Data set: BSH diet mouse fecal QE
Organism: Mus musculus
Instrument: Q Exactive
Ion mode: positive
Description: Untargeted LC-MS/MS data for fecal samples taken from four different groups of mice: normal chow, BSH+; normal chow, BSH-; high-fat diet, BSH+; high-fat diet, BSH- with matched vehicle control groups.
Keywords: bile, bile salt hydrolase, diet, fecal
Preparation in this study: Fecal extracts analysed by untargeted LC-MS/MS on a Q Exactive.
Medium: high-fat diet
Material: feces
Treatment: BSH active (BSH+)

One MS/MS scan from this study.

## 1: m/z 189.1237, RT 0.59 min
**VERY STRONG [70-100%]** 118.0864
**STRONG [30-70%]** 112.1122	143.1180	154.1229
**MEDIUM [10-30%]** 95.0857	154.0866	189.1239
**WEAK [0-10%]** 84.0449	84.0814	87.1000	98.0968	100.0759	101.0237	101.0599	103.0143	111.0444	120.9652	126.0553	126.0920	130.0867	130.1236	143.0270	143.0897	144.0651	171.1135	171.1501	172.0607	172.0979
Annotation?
Likely formula C8H16N2O3 ([M+H]+, ion C8H17N2O3+). (p = 0.93).
Fragment ions: m/z 189.1239 C8H17N2O3+ precursor; m/z 172.0979 C8H14NO3+; m/z 154.0866 C8H12NO2+; m/z 144.0651 C6H10NO3+; m/z 143.1180 C7H15N2O+; m/z 130.1236 C7H16NO+; m/z 130.0867 C6H12NO2+; m/z 118.0864 C5H12NO2+; m/z 112.1122 C7H14N+; m/z 101.0599 C5H9O2+; m/z 100.0759 C5H10NO+; m/z 95.0857 C7H11+; m/z 84.0814 C5H10N+
